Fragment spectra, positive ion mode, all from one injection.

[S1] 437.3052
165.0912 100 [C10H13O2+],
109.1014 19 [C8H13+],
266.2845 19,
205.1226 16 [C13H17O2+],
81.0701 16 [C6H9+],
123.1170 13 [C9H15+],
243.1383 13 [C16H19O2+],
69.0703 13 [C5H9+],
107.0857 13 [C8H11+],
95.0857 12 [C7H11+],
166.0945 11,
93.0700 11 [C7H9+],
121.1013 11,
119.0858 11 [C9H11+],
147.1169 10 [C11H15+],
149.0963 9 [C10H13O+],
145.1013 9 [C11H13+],
159.1170 9 [C12H15+],
284.2953 8,
203.1066 8 [C13H15O2+],
84.0810 7,
231.1382 7 [C15H19O2+],
133.1013 7 [C10H13+],
105.0700 7 [C8H9+],
177.0913 6 [C11H13O2+],
135.1171 6 [C10H15+],
191.1068 6 [C12H15O2+],
67.0546 6 [C5H7+]
Call: The ion is C29H41O3+. RT 314 s.

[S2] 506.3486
143.1069 100 [C8H15O2+],
104.1071 49,
165.0912 39 [C10H13O2+],
125.0963 37 [C8H13O+],
107.0856 20 [C8H11+],
121.1014 17,
109.1015 15 [C8H13+],
81.0701 12 [C6H9+],
313.1801 12,
86.0967 11,
271.1696 11 [C18H23O2+],
95.0857 11 [C7H11+],
184.0736 10 [C9H12O4+•],
97.1014 10 [C7H13+],
203.1069 9 [C13H15O2+],
205.1226 9 [C13H17O2+],
144.1102 8,
167.1070 7 [C10H15O2+],
123.1170 7 [C9H15+],
149.0962 7 [C10H13O+],
95.0493 6 [C6H7O+],
71.0495 5 [C4H7O+],
133.1014 5 [C10H13+],
137.0964 5 [C9H13O+],
83.0858 4 [C6H11+],
119.0858 4 [C9H11+],
123.0806 4 [C8H11O+],
93.0701 4 [C7H9+]
Call: The ion is C29H48NO6+. Class: Prenol lipids. RT 304 s.

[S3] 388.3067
81.0701 100 [C6H9+],
95.0856 86 [C7H11+],
279.2324 72 [C18H31O2+],
109.1014 65 [C8H13+],
297.2427 56 [C18H33O3+ (C3H9NO2 lost)],
123.1170 49 [C9H15+],
261.2218 44 [C18H29O+],
67.0546 43 [C5H7+],
135.1170 36 [C10H15+],
121.1013 34,
321.2429 30 [C20H33O3+ (CH9NO2 lost)],
161.1327 30 [C12H17+],
243.2109 28 [C18H27+],
83.0858 24 [C6H11+],
93.0701 23 [C7H9+],
69.0703 22 [C5H9+],
133.1014 21 [C10H13+],
155.1069 19 [C9H15O2+],
145.1013 17 [C11H13+],
147.1171 17 [C11H15+],
55.0548 16 [C4H7+],
173.1326 15 [C13H17+],
131.0857 14 [C10H11+],
91.0544 14 [C7H7+],
173.1174 14 [C9H17O3+],
119.0858 14 [C9H11+],
79.0545 14 [C6H7+],
159.1171 13 [C12H15+]
Call: The ion is C21H42NO5+. Another ion of the same compound would help confirm this. RT 364 s.

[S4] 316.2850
299.2584 100 [C18H35O3+ (NH3 lost)],
97.1013 62 [C7H13+],
81.0701 56 [C6H9+],
141.1276 52 [C9H17O+],
57.0704 48 [C4H9+],
71.0859 48 [C5H11+],
83.0857 48 [C6H11+],
95.0857 40 [C7H11+],
149.0601 38,
150.0634 36,
245.2265 36 [C18H29+ (H9NO3 lost)],
263.2370 35 [C18H31O+ (2 H2O + NH3 lost)],
123.1169 35 [C9H15+],
69.0703 33 [C5H9+],
109.1014 27 [C8H13+],
67.0547 26 [C5H7+],
111.1170 24 [C8H15+],
300.2617 20,
133.1015 17 [C10H13+],
281.2484 17 [C18H33O2+ (H2O + NH3 lost)],
107.0855 16 [C8H11+],
147.1170 14 [C11H15+],
55.0548 14 [C4H7+],
125.1326 14 [C9H17+],
97.0650 13 [C6H9O+],
135.1168 12 [C10H15+],
149.1327 12 [C11H17+],
253.2532 12 [C17H33O+ (CH5NO2 lost)]
Call: Ion C18H38NO3+, likely [M+NH4]+ of C18H34O3; structure open. Class: Fatty Acyls. RT 359 s.
Chance of each structure for C18H34O3 [M+NH4]+: 10-Oxooctadecanoic acid, CCCCCCCCC(=O)CCCCCCCCC(=O)O 0.30 | FA 18:1+1O, CCCCCCCCC1OC1CCCCCCCC(=O)O 0.11 | not listed 0.59

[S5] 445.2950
165.0912 100 [C10H13O2+],
81.0701 64 [C6H9+],
167.0704 56 [C9H11O3+],
153.0548 55 [C8H9O3+],
95.0856 50 [C7H11+],
121.1012 42,
377.2669 41,
125.0599 39 [C7H9O2+],
135.1169 37 [C10H15+],
69.0703 34 [C5H9+],
109.1013 33 [C8H13+],
107.0856 33 [C8H11+],
93.0701 28 [C7H9+],
123.1168 25 [C9H15+],
147.1169 25 [C11H15+],
104.0529 25,
119.0855 23 [C9H11+],
205.1227 22 [C13H17O2+],
159.1169 21 [C12H15+],
83.0857 21 [C6H11+],
151.0756 21 [C9H11O2+],
125.0962 20 [C8H13O+],
151.0392 19 [C8H7O3+],
57.0704 19 [C4H9+],
149.1327 18 [C11H17+],
151.1118 18 [C10H15O+],
191.1065 18 [C12H15O2+],
97.1013 17 [C7H13+]
Call: Tentative composition C27H41O5+. RT 369 s.

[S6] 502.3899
165.0912 100 [C10H13O2+],
205.1226 42 [C13H17O2+],
109.1014 32 [C8H13+],
133.1013 27 [C10H13+],
95.0857 24 [C7H11+],
81.0702 21 [C6H9+],
203.1796 19 [C15H23+],
147.1170 18 [C11H15+],
121.1013 18,
69.0703 17 [C5H9+],
107.0857 16 [C8H11+],
123.1169 16 [C9H15+],
119.0856 15 [C9H11+],
93.0700 14 [C7H9+],
135.1168 12 [C10H15+],
201.1641 12 [C15H21+],
149.0964 11 [C10H13O+],
166.0946 11,
145.1014 10 [C11H13+],
105.0701 9 [C8H9+],
161.1328 9 [C12H17+],
159.1172 9 [C12H15+],
231.1386 8 [C15H19O2+],
83.0857 8 [C6H11+],
175.1485 7 [C13H19+],
149.1327 7 [C11H17+],
177.0911 7 [C11H13O2+],
206.1258 6
Call: The ion is C31H52NO4+. Class: Prenol lipids. RT 367 s.

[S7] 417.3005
165.0912 100 [C10H13O2+],
137.0599 61 [C8H9O2+],
123.0442 41 [C7H7O2+],
95.0856 32 [C7H11+],
81.0702 30 [C6H9+],
69.0703 21 [C5H9+],
177.0913 20 [C11H13O2+],
109.1013 20 [C8H13+],
149.0964 17 [C10H13O+],
67.0547 15 [C5H7+],
163.0755 14 [C10H11O2+],
205.1224 14 [C13H17O2+],
57.0704 13 [C4H9+],
83.0857 12 [C6H11+],
107.0856 12 [C8H11+],
166.0945 12,
121.1014 12,
123.1169 11 [C9H15+],
133.1011 11 [C10H13+],
191.1068 11 [C12H15O2+],
417.2994 10 [C26H41O4+ (precursor)],
175.0754 10 [C11H11O2+],
163.1482 9 [C12H19+],
149.1327 9 [C11H17+],
135.1170 9 [C10H15+],
203.1068 9 [C13H15O2+],
71.0859 9 [C5H11+],
163.1119 9 [C11H15O+]
Call: Tentative composition C26H41O4+. RT 349 s.

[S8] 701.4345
86.0966 100 [C5H12N+],
214.1440 74 [C11H20NO3+],
196.1332 68 [C11H18NO2+],
186.1489 36 [C10H20NO2+],
89.0599 34 [C4H9O2+],
59.0496 30 [C3H7O+],
240.1234 12 [C12H18NO4+],
133.0859 12 [C6H13O3+],
258.1342 9 [C12H20NO5+],
130.0865 8 [C6H12NO2+],
112.0757 8 [C6H10NO+],
194.1178 7 [C11H16NO2+],
87.1000 7,
197.1361 6,
132.1020 6 [C6H14NO2+],
101.0598 6 [C5H9O2+],
87.0443 6 [C4H7O2+],
119.0857 6 [C9H11+],
117.0911 6 [C6H13O2+],
474.8839 6,
68.9874 5,
57.0340 5 [C3H5O+],
73.0287 5 [C3H5O2+],
135.1165 5 [C10H15+],
134.0952 5,
194.1401 4,
55.9162 4,
67.0546 4
Call: Ion C34H61N4O11+, likely [M+NH4]+ of C34H57N3O11; structure open. Class: Peptidomimetics. RT 308 s.
Chance of each structure for C34H57N3O11 [M+NH4]+: CCC(C(=O)O)C1C(=O)OC(C(C)C)C(=O)N(C)C(C(C)C)C(=O)OC(C(C)C)C(=O)N(C)C(C(C)C)C(=O)OC(C(C)C)C(=O)N1C (in silico) 0.06 | CC(C)C1OC(=O)C(C(C)C)N(C)C(=O)C(C(C)C)OC(=O)C(C(C)CC(=O)O)N(C)C(=O)C(C(C)C)OC(=O)C(C(C)C)N(C)C1=O (in silico) 0.04 | CCC(C(=O)O)C1OC(=O)C(C(C)C)N(C)C(=O)C(C(C)C)OC(=O)C(C(C)C)N(C)C(=O)C(C(C)C)OC(=O)C(C(C)C)N(C)C1=O (in silico) 0.03 | not listed 0.87

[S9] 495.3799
74.0604 100 [C3H8NO+],
86.0966 44 [C5H12N+],
132.1021 33 [C6H14NO2+],
184.0735 15 [C9H12O4+•],
336.2897 14 [C21H38NO2+],
104.1071 12 [C5H14NO+],
155.0106 12,
364.2848 10 [C22H38NO3+],
56.0501 7 [C3H6N+],
81.0702 6 [C6H9+],
98.9842 6,
69.0703 5 [C5H9+],
95.0856 5 [C7H11+],
109.1015 5 [C8H13+],
337.2943 4,
318.2793 4,
58.0657 4,
173.0211 3,
75.0637 3,
67.0546 3,
93.0700 3,
121.1015 3,
107.0857 3,
83.0857 2,
165.0914 2,
135.1169 2,
89.0599 2,
149.1327 2
Call: Ion C28H51N2O5+, likely [M+H]+ of C28H50N2O5; structure open. Class: Carboxylic acids and derivatives. RT 364 s.
Chance of each structure for C28H50N2O5 [M+H]+: CCCCCC=CCC=CCCCCCCCC(=O)NC(C(=O)NC(C(=O)O)C(C)O)C(C)CC (in silico) 0.06 | CCCCCC=CCC=CCCCCCCCC(=O)NC(C(=O)NC(C(=O)O)C(C)CC)C(C)O (in silico) 0.03 | CCCCCC=CCC=CCCCCCCCC(=O)NC(CC(C)C)C(=O)NC(C(=O)O)C(C)O (in silico) 0.03 | not listed 0.88

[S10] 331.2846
97.1013 100 [C7H13+],
83.0857 93 [C6H11+],
69.0703 88 [C5H9+],
81.0701 79 [C6H9+],
263.2373 76 [C18H31O+ (CH8O3 lost)],
95.0856 75 [C7H11+],
149.0599 65,
245.2267 60 [C18H29+ (CH10O4 lost)],
109.1014 52 [C8H13+],
121.1013 41,
149.1327 41 [C11H17+],
111.1170 40 [C8H15+],
135.1170 39 [C10H15+],
281.2478 32 [C18H33O2+ (CH6O2 lost)],
55.0548 31 [C4H7+],
163.1483 31 [C12H19+],
161.1327 31 [C12H17+],
133.1013 30 [C10H13+],
107.0856 29 [C8H11+],
67.0546 28 [C5H7+],
57.0704 27 [C4H9+],
147.1170 27 [C11H15+],
123.1170 26 [C9H15+],
93.0700 22 [C7H9+],
175.1482 19 [C13H19+],
119.0857 19 [C9H11+],
179.1432 17 [C12H19O+],
97.0649 17 [C6H9O+]
Call: The ion is C19H39O4+. Class: Fatty Acyls. RT 301 s.

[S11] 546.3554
104.1071 100 [C5H14NO+],
184.0735 92 [C5H15NO4P+],
146.9820 89,
86.0966 52 [C5H12N+],
340.2935 15,
147.9853 11,
87.1000 11,
95.0856 10 [C7H11+],
486.2675 10,
81.0702 9 [C6H9+],
121.1015 9,
151.0756 9 [C9H11O2+],
97.1012 8 [C7H13+],
125.0001 8 [C2H6O4P+],
69.0703 8 [C5H9+],
191.1065 8 [C12H15O2+],
109.1014 8 [C8H13+],
185.0769 8,
83.0857 7 [C6H11+],
105.1104 6,
60.0813 6 [C3H10N+],
93.0700 6 [C7H9+],
135.1171 5 [C10H15+],
57.0704 5 [C4H9+],
67.0547 4 [C5H7+],
107.0858 4 [C8H11+],
55.0548 4,
487.2706 4
Call: The ion is C28H53NO7P+. Class: Glycerophospholipids. RT 306 s.

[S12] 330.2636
76.0396 100 [C2H6NO2+],
149.0600 37,
81.0701 33 [C6H9+],
95.0856 32 [C7H11+],
67.0547 21 [C5H7+],
121.1013 16,
71.0859 16 [C5H11+],
312.2535 16 [C18H34NO3+ (H2O lost)],
69.0703 14 [C5H9+],
83.0858 14 [C6H11+],
135.1170 14 [C10H15+],
109.1013 14 [C8H13+],
279.2322 13,
97.1013 13 [C7H13+],
85.1014 12 [C6H13+],
57.0704 11 [C4H9+],
149.1327 10 [C11H17+],
107.0856 10 [C8H11+],
123.1169 8 [C9H15+],
93.0700 8 [C7H9+],
113.0962 8,
99.0806 7,
219.2110 7 [C16H27+],
55.0548 7 [C4H7+],
147.1170 7,
137.1327 6 [C10H17+],
133.1013 6,
237.2215 5 [C16H29O+ (C2H7NO3 lost)]
Call: C18H35NO4, [M+H]+: 3-hydroxyhexadecanoyl glycine or an isomer (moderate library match). CCCCCCCCCCCCCC(O)CC(=O)NCC(=O)O Chain isomers are possible. Class: Organic acids and derivatives > Carboxylic acids and derivatives. RT 323 s.

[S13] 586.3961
123.0442 100 [C7H7O2+],
393.3366 24 [C25H45O3+],
375.3264 21 [C25H43O2+],
147.0442 15 [C9H7O2+],
214.0479 7,
376.3299 6,
124.0478 6,
361.2733 6 [C23H37O3+],
89.0599 5,
394.3406 5,
57.0704 4 [C4H9+],
189.0547 4 [C11H9O3+],
148.0041 3,
71.0859 3,
137.0600 3,
59.0496 3,
95.0856 3,
146.0602 2,
219.0651 2,
81.0702 2,
107.0857 2,
393.3006 2
Call: Ion C31H56NO9+, likely [M+NH4]+ of C31H52O9; structure open. RT 327 s.

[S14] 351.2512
351.2510 100 [C19H36NaO4+ (precursor)],
237.1464 10 [C12H22NaO3+],
123.0443 2 [C7H7O2+],
319.2274 1,
238.1500 1,
95.0856 1 [C7H11+],
81.0701 1 [C6H9+],
57.0704 1 [C4H9+]
Call: Ion C19H36NaO4+, likely [M+Na]+ of C19H36O4; structure open. RT 341 s.

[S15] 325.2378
125.0962 100 [C8H13O+],
62.0605 99,
81.0701 50 [C6H9+],
55.0184 47 [C3H3O+],
151.1119 47 [C10H15O+],
95.0856 45 [C7H11+],
55.0548 40 [C4H7+],
275.2007 39 [C18H27O2+ (CH6O2 lost)],
133.1013 35 [C10H13+],
67.0546 34 [C5H7+],
194.1257 33,
109.1013 32 [C8H13+],
69.0703 32 [C5H9+],
83.0857 30 [C6H11+],
107.0856 30 [C8H11+],
93.0700 27 [C7H9+],
79.0545 24 [C6H7+],
97.1013 24 [C7H13+],
121.1013 24,
293.2118 22 [C18H29O3+ (CH4O lost)],
177.1275 22 [C12H17O+],
193.1223 21 [C12H17O2+],
119.0857 20 [C9H11+],
137.0962 20 [C9H13O+],
91.0543 17 [C7H7+],
105.0700 16 [C8H9+],
149.0965 14 [C10H13O+],
145.1014 14 [C11H13+]
Call: The ion is C19H33O4+. RT 357 s.

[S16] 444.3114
165.0912 100 [C10H13O2+],
136.0759 21 [C8H10NO+],
151.0755 19,
182.0814 19 [C9H12NO3+],
81.0701 14 [C6H9+],
95.0856 14 [C7H11+],
166.0945 13,
205.1225 13 [C13H17O2+],
165.0548 13 [C9H9O3+],
109.1013 12 [C8H13+],
123.0442 10 [C7H7O2+],
191.1068 7 [C12H15O2+],
123.1170 7 [C9H15+],
163.1120 7 [C11H15O+],
177.0912 7 [C11H13O2+],
69.0703 6 [C5H9+],
149.0963 6 [C10H13O+],
135.1168 4 [C10H15+],
83.0857 4 [C6H11+],
57.0704 3 [C4H9+],
137.1325 3,
121.1013 3,
107.0856 3,
67.0546 3 [C5H7+],
97.1013 3 [C7H13+],
119.0857 3 [C9H11+],
55.0548 3 [C4H7+],
93.0700 3 [C7H9+]
Call: C27H41NO4, [M+H]+: FA 18:2 amide of tyrosine or an isomer (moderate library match). Belongs to N-acyl amide. RT 353 s.

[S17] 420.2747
165.0913 100 [C10H13O2+],
85.0286 60 [C4H5O2+],
385.2376 39 [C24H33O4+ (H2O + NH3 lost)],
205.1226 38 [C13H17O2+],
243.1386 20 [C16H19O2+],
93.0700 19 [C7H9+],
121.1013 18,
95.0857 15 [C7H11+],
149.0964 15 [C10H13O+],
203.1070 13 [C13H15O2+],
166.0947 12,
119.0858 12 [C9H11+],
99.0441 12 [C5H7O2+],
386.2418 11,
109.1014 11 [C8H13+],
107.0857 11 [C8H11+],
191.1067 9 [C12H15O2+],
159.1171 8 [C12H15+],
133.1013 8 [C10H13+],
147.1170 8 [C11H15+],
81.0701 8 [C6H9+],
177.0912 8 [C11H13O2+],
105.0699 7 [C8H9+],
167.1069 7 [C10H15O2+],
60.0813 6,
70.0655 6,
231.1383 6 [C15H19O2+],
145.1013 6 [C11H13+]
Call: Ion C24H38NO5+, likely [M+NH4]+ of C24H34O5; structure open. Class: Prenol lipids. RT 303 s.

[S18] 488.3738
165.0913 100 [C10H13O2+],
205.1227 32 [C13H17O2+],
109.1014 32 [C8H13+],
81.0701 25 [C6H9+],
93.0700 25 [C7H9+],
107.0857 22 [C8H11+],
95.0857 20 [C7H11+],
121.1013 19,
147.1172 19 [C11H15+],
123.1171 18 [C9H15+],
69.0703 15 [C5H9+],
143.1068 15 [C8H15O2+],
135.1171 15 [C10H15+],
231.1381 15 [C15H19O2+],
133.1014 13 [C10H13+],
145.1013 11 [C11H13+],
159.1170 11 [C12H15+],
203.1797 11 [C15H23+],
105.0700 11 [C8H9+],
119.0858 10 [C9H11+],
217.1227 10 [C14H17O2+],
125.0963 9 [C8H13O+],
70.0655 9,
261.1485 9 [C16H21O3+],
201.1641 8 [C15H21+],
177.0914 8 [C11H13O2+],
139.0754 8 [C8H11O2+],
149.1328 7 [C11H17+]
Call: The ion is C30H50NO4+. Class: Prenol lipids. RT 367 s.

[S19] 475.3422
165.0912 100 [C10H13O2+],
135.1170 19 [C10H15+],
205.1225 18 [C13H17O2+],
109.1013 15 [C8H13+],
81.0701 13 [C6H9+],
95.0856 13 [C7H11+],
107.0856 12 [C8H11+],
151.0755 12 [C9H11O2+],
166.0945 11,
93.0700 11 [C7H9+],
231.1383 10 [C15H19O2+],
191.1068 10 [C12H15O2+],
153.1276 10 [C10H17O+],
121.1014 8,
119.0857 7 [C9H11+],
133.1013 7 [C10H13+],
203.1067 7 [C13H15O2+],
123.1169 7 [C9H15+],
147.1171 6 [C11H15+],
127.1119 5 [C8H15O+],
69.0703 5 [C5H9+],
177.0914 5 [C11H13O2+],
179.1067 4 [C11H15O2+],
175.1484 4 [C13H19+],
189.0912 4 [C12H13O2+],
105.0701 4 [C8H9+],
149.1328 4 [C11H17+],
145.1015 4
Call: The ion is C29H47O5+. Class: Prenol lipids. RT 326 s.

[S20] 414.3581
86.0966 100 [C5H12N+],
132.1021 97 [C6H14NO2+],
119.0858 15 [C9H11+],
81.0701 12 [C6H9+],
151.0757 11 [C9H11O2+],
396.3467 11 [C24H46NO3+ (H2O lost)],
191.1069 10 [C12H15O2+],
95.0856 10 [C7H11+],
121.1014 7,
109.1013 7 [C8H13+],
133.1054 6,
165.0912 6 [C10H13O2+],
69.0702 6 [C5H9+],
87.0999 6,
83.0858 6 [C6H11+],
135.1170 6 [C10H15+],
89.0599 5,
107.0857 5 [C8H11+],
90.9767 4,
67.0546 4,
93.0701 4,
109.0650 4,
123.0805 3,
71.0859 3,
135.0802 3,
57.0704 3,
123.0442 3,
147.1167 3
Call: The ion is C24H48NO4+. Class: Carboxylic acids and derivatives. RT 351 s.

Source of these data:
Organism: Mus musculus
Mass spectrometer: Q Exactive
Method: C18 positive mode DDA Q Exactive
Material: feces
Study: Maternal Infant Mouse Antibiotics
Accession: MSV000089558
